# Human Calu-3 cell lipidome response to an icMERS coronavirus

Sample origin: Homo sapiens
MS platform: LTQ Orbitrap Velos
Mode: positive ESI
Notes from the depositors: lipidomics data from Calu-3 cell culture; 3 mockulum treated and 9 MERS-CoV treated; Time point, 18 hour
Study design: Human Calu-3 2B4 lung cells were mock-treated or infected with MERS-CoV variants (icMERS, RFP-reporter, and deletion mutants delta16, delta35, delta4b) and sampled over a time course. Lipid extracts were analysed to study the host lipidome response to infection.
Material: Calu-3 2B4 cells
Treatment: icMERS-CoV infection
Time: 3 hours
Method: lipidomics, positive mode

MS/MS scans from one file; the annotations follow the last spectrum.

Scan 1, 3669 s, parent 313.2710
mz=95.085; rel=27; annotation=C7H11+
mz=97.100; rel=9; annotation=C7H13+
mz=103.075; rel=4; annotation=C5H11O2+
mz=109.101; rel=18; annotation=C8H13+
mz=111.116; rel=2; annotation=C8H15+
mz=117.090; rel=2; annotation=C6H13O2+
mz=123.116; rel=9; annotation=C9H15+
mz=135.116; rel=1; annotation=C10H15+
mz=137.132; rel=3; annotation=C10H17+
mz=151.148; rel=1; annotation=C11H19+
mz=239.236; rel=5; annotation=C16H31O+
mz=257.246; rel=21; annotation=C16H33O2+
mz=296.293; rel=6
mz=313.272; rel=100; annotation=C19H37O3+ (precursor)
Scan 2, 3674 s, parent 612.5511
mz=95.085; rel=9; annotation=C7H11+
mz=149.044; rel=9; annotation=C5H9O5+
mz=221.084; rel=18
mz=264.268; rel=100; annotation=C18H34N+
mz=281.050; rel=9
mz=283.262; rel=60; annotation=C18H35O2+
mz=313.272; rel=58; annotation=C19H37O3+
mz=339.288; rel=55; annotation=C21H39O3+
mz=355.068; rel=29
mz=356.069; rel=16
mz=357.066; rel=44
mz=402.980; rel=10
mz=577.516; rel=28; annotation=C37H69O4+
mz=594.579; rel=54
Scan 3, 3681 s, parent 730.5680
mz=95.085; rel=3
mz=97.101; rel=2
mz=109.101; rel=2
mz=121.101; rel=3
mz=135.116; rel=3
mz=247.241; rel=2
mz=265.252; rel=3
mz=294.315; rel=8; annotation=C20H40N+
mz=311.257; rel=2
mz=339.288; rel=100; annotation=C21H39O3+
mz=364.260; rel=3
mz=367.319; rel=20; annotation=C23H43O3+
mz=392.291; rel=17; annotation=C20H43NO4P+
Scan 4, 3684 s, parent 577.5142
mz=95.085; rel=36; annotation=C7H11+
mz=97.101; rel=16; annotation=C7H13+
mz=109.101; rel=26; annotation=C8H13+
mz=111.116; rel=7; annotation=C8H15+
mz=121.101; rel=13; annotation=C9H13+
mz=123.116; rel=12; annotation=C9H15+
mz=135.116; rel=13; annotation=C10H15+
mz=137.132; rel=6; annotation=C10H17+
mz=149.132; rel=7; annotation=C11H17+
mz=151.148; rel=5; annotation=C11H19+
mz=239.236; rel=13; annotation=C16H31O+
mz=247.241; rel=8; annotation=C18H31+
mz=265.252; rel=16; annotation=C18H33O+
mz=577.517; rel=100; annotation=C37H69O4+ (precursor)
Scan 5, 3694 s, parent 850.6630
mz=124.999; rel=7; annotation=C2H6O4P+
mz=184.073; rel=100; annotation=C5H15NO4P+
mz=185.076; rel=3
mz=850.670; rel=26; annotation=C50H93NO7P+ (precursor)
Scan 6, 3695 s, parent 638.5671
mz=121.100; rel=9; annotation=C9H13+
mz=135.116; rel=6; annotation=C10H15+
mz=149.044; rel=7; annotation=C5H9O5+
mz=265.252; rel=7; annotation=C18H33O+
mz=283.262; rel=57; annotation=C18H35O2+
mz=310.310; rel=15; annotation=C20H40NO+
mz=311.292; rel=54
mz=311.317; rel=11
mz=339.288; rel=100; annotation=C21H39O3+
mz=371.359; rel=7
mz=526.178; rel=10
mz=582.243; rel=27
mz=603.533; rel=22; annotation=C39H71O4+
mz=620.630; rel=9
Scan 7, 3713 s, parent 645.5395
mz=133.101; rel=5; annotation=C10H13+
mz=171.116; rel=4; annotation=C13H15+
mz=175.148; rel=10; annotation=C13H19+
mz=185.132; rel=5; annotation=C14H17+
mz=189.163; rel=19; annotation=C14H21+
mz=199.148; rel=5; annotation=C15H19+
mz=203.179; rel=29; annotation=C15H23+
mz=245.226; rel=6; annotation=C18H29+
mz=259.241; rel=15; annotation=C19H31+
mz=269.226; rel=40; annotation=C20H29+
mz=287.236; rel=100; annotation=C20H31O+
mz=341.304; rel=62; annotation=C21H41O3+
mz=361.272; rel=18; annotation=C23H37O3+
mz=645.536; rel=49; annotation=C41H73O5+ (precursor)
Scan 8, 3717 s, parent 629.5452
mz=131.085; rel=7; annotation=C10H11+
mz=145.101; rel=7; annotation=C11H13+
mz=159.116; rel=9; annotation=C12H15+
mz=173.132; rel=9; annotation=C13H17+
mz=187.148; rel=8; annotation=C14H19+
mz=201.163; rel=21; annotation=C15H21+
mz=213.163; rel=7; annotation=C16H21+
mz=215.179; rel=18; annotation=C16H23+
mz=229.195; rel=6; annotation=C17H25+
mz=295.241; rel=20; annotation=C22H31+
mz=313.252; rel=100; annotation=C22H33O+
mz=331.262; rel=10; annotation=C22H35O2+
mz=387.288; rel=25; annotation=C25H39O3+
mz=629.546; rel=48; annotation=C41H73O4+ (precursor)
Scan 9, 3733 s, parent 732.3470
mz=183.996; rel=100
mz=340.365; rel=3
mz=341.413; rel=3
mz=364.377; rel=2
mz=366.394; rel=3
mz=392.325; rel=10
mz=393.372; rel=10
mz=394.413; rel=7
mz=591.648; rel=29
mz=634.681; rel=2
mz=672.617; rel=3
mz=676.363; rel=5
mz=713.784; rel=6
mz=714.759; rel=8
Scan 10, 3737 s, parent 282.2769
mz=95.085; rel=50; annotation=C7H11+
mz=97.101; rel=85; annotation=C7H13+
mz=100.075; rel=38; annotation=C5H10NO+
mz=109.101; rel=38; annotation=C8H13+
mz=111.080; rel=30; annotation=C7H11O+
mz=111.116; rel=44; annotation=C8H15+
mz=114.091; rel=54; annotation=C6H12NO+
mz=121.101; rel=48; annotation=C9H13+
mz=128.107; rel=33; annotation=C7H14NO+
mz=135.116; rel=59; annotation=C10H15+
mz=149.132; rel=45; annotation=C11H17+
mz=247.241; rel=51; annotation=C18H31+
mz=265.252; rel=35; annotation=C18H33O+
mz=282.278; rel=100; annotation=C18H36NO+ (precursor)
Scan 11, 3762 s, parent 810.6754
mz=95.085; rel=3
mz=146.982; rel=3
mz=184.073; rel=9
mz=252.268; rel=24; annotation=C17H34N+
mz=253.272; rel=5
mz=264.268; rel=100; annotation=C18H34N+
mz=265.271; rel=21
mz=280.299; rel=5; annotation=C19H38N+
mz=282.279; rel=10; annotation=C18H36NO+
mz=283.282; rel=2
mz=292.299; rel=25; annotation=C20H38N+
mz=293.303; rel=6
mz=630.617; rel=2
mz=632.632; rel=3
Scan 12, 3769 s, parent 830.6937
mz=109.101; rel=3
mz=120.965; rel=17
mz=124.999; rel=3
mz=145.997; rel=3
mz=164.008; rel=21
mz=184.073; rel=100; annotation=C5H15NO4P+
mz=185.076; rel=5
mz=335.329; rel=8; annotation=C23H43O+
mz=473.301; rel=3
mz=491.253; rel=9
mz=667.599; rel=4; annotation=C45H79O3+
mz=689.580; rel=15; annotation=C40H82O6P+
mz=707.591; rel=3
mz=787.557; rel=18
Scan 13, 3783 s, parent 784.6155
mz=95.085; rel=5; annotation=C7H11+
mz=97.101; rel=4
mz=109.101; rel=4
mz=135.116; rel=4; annotation=C10H15+
mz=184.073; rel=13; annotation=C5H15NO4P+
mz=339.288; rel=100; annotation=C21H39O3+
mz=340.292; rel=6
mz=348.361; rel=8; annotation=C24H46N+
mz=367.319; rel=19; annotation=C23H43O3+
mz=390.276; rel=9; annotation=C20H41NO4P+
mz=395.351; rel=50; annotation=C25H47O3+
mz=396.354; rel=4
mz=421.366; rel=12; annotation=C27H49O3+
mz=446.338; rel=17; annotation=C24H49NO4P+
Scan 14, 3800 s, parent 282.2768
mz=95.085; rel=15; annotation=C7H11+
mz=97.101; rel=25; annotation=C7H13+
mz=100.075; rel=11; annotation=C5H10NO+
mz=109.101; rel=13; annotation=C8H13+
mz=111.116; rel=19; annotation=C8H15+
mz=114.091; rel=18; annotation=C6H12NO+
mz=121.101; rel=15; annotation=C9H13+
mz=128.107; rel=13; annotation=C7H14NO+
mz=135.116; rel=22; annotation=C10H15+
mz=149.132; rel=19; annotation=C11H17+
mz=163.148; rel=13
mz=247.241; rel=48; annotation=C18H31+
mz=265.252; rel=37; annotation=C18H33O+
mz=282.278; rel=100; annotation=C18H36NO+ (precursor)
Scan 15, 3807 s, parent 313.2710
mz=95.085; rel=15; annotation=C7H11+
mz=97.101; rel=5; annotation=C7H13+
mz=103.075; rel=2; annotation=C5H11O2+
mz=109.101; rel=11; annotation=C8H13+
mz=111.116; rel=1; annotation=C8H15+
mz=117.090; rel=1; annotation=C6H13O2+
mz=123.116; rel=5; annotation=C9H15+
mz=137.132; rel=2; annotation=C10H17+
mz=151.148; rel=1; annotation=C11H19+
mz=159.138; rel=1; annotation=C9H19O2+
mz=221.226; rel=1; annotation=C16H29+
mz=239.236; rel=5; annotation=C16H31O+
mz=257.246; rel=14; annotation=C16H33O2+
mz=313.272; rel=100; annotation=C19H37O3+ (precursor)
Scan 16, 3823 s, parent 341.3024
mz=95.085; rel=15; annotation=C7H11+
mz=97.100; rel=7; annotation=C7H13+
mz=103.075; rel=2; annotation=C5H11O2+
mz=109.101; rel=10; annotation=C8H13+
mz=111.116; rel=4; annotation=C8H15+
mz=121.100; rel=1; annotation=C9H13+
mz=123.116; rel=5; annotation=C9H15+
mz=135.116; rel=1; annotation=C10H15+
mz=137.132; rel=2; annotation=C10H17+
mz=249.257; rel=1; annotation=C18H33+
mz=267.268; rel=2; annotation=C18H35O+
mz=285.278; rel=12; annotation=C18H37O2+
mz=324.986; rel=4
mz=341.303; rel=100; annotation=C21H41O3+ (precursor)
Scan 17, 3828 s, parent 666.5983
mz=264.269; rel=9; annotation=C18H34N+
mz=266.283; rel=10; annotation=C18H36N+
mz=282.277; rel=19; annotation=C18H36NO+
mz=283.262; rel=6; annotation=C18H35O2+
mz=284.293; rel=12; annotation=C18H38NO+
mz=300.288; rel=10; annotation=C18H38NO2+
mz=309.277; rel=6; annotation=C20H37O2+
mz=311.293; rel=100; annotation=C20H39O2+
mz=339.288; rel=8; annotation=C21H39O3+
mz=367.319; rel=7; annotation=C23H43O3+
mz=497.269; rel=11
mz=498.274; rel=8
mz=554.337; rel=8
mz=648.624; rel=57
Scan 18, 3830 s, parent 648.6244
mz=95.085; rel=12; annotation=C7H11+
mz=97.100; rel=15; annotation=C7H13+
mz=109.101; rel=15; annotation=C8H13+
mz=111.116; rel=16; annotation=C8H15+
mz=123.116; rel=12; annotation=C9H15+
mz=125.131; rel=5
mz=137.132; rel=8; annotation=C10H17+
mz=151.148; rel=9; annotation=C11H19+
mz=252.268; rel=20; annotation=C17H34N+
mz=264.267; rel=100; annotation=C18H34N+
mz=266.283; rel=32; annotation=C18H36N+
mz=282.278; rel=36; annotation=C18H36NO+
mz=284.294; rel=9; annotation=C18H38NO+
mz=630.614; rel=37; annotation=C42H80NO2+
Scan 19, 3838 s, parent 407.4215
mz=95.085; rel=100; annotation=C7H11+
mz=97.101; rel=81; annotation=C7H13+
mz=99.080; rel=10; annotation=C6H11O+
mz=109.101; rel=80; annotation=C8H13+
mz=111.116; rel=53; annotation=C8H15+
mz=123.116; rel=52; annotation=C9H15+
mz=125.132; rel=12; annotation=C9H17+
mz=137.132; rel=22; annotation=C10H17+
mz=151.147; rel=7; annotation=C11H19+
mz=165.163; rel=5; annotation=C12H21+
mz=308.330; rel=3
mz=388.401; rel=14
mz=389.409; rel=12
mz=407.421; rel=48; annotation=C28H55O+ (precursor)
Scan 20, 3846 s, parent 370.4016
mz=195.035; rel=1
mz=282.314; rel=15; annotation=C19H40N+
mz=283.322; rel=5
mz=284.330; rel=1; annotation=C19H42N+
mz=300.325; rel=11; annotation=C19H42NO+
mz=352.393; rel=1; annotation=C24H50N+
mz=370.402; rel=100; annotation=C24H52NO+ (precursor)

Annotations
1 (313.2710): The ion is C19H37O3+.
2 (612.5511): The ion is C37H74NO5+. Class: Glycerolipids.
3 (730.5680): The ion is C41H81NO7P+.
4 (577.5142): The ion is C37H69O4+.
5 (850.6630): ether phosphatidylcholine; PC O-42:5; C50H92NO7P; [M+H]+.
6 (638.5671): diacylglycerol; DG 18:1_18:1; C39H72O5; [M+NH4]+.
7 (645.5395): Likely formula C41H72O5 ([M+H]+, ion C41H73O5+). Class: Glycerolipids.
8 (629.5452): The ion is C41H73O4+. Class: Glycerolipids.
9 (732.3470): No confident match or formula.
10 (282.2769): FA 18:1 amide, C18H35NO, [M+H]+ (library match).
11 (810.6754): Head-group and chain ions give hexosylceramide: HexCer 18:1;O2/24:1, C48H91NO8, [M+H]+.
12 (830.6937): [M+H]+ of PC O-40:1, C48H96NO7P (rule-based lipid annotation). Sum composition; the individual chains are not resolved.
13 (784.6155): [M+H]+ of PE O-40:3, C45H86NO7P.
14 (282.2768): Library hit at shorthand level: FA 18:1 amide | C18H35NO | [M+H]+.
15 (313.2710): The ion is C19H37O3+.
16 (341.3024): The ion is C21H41O3+.
17 (666.5983): Likely formula C41H76O5 ([M+NH4]+, ion C41H80NO5+).
18 (648.6244): [M+H]+ of Cer 18:1;O2/24:1, C42H81NO3 (rule-based lipid annotation). Double-bond positions are not determined.
19 (407.4215): Likely formula C28H54O ([M+H]+, ion C28H55O+).
20 (370.4016): The ion is C24H52NO+.
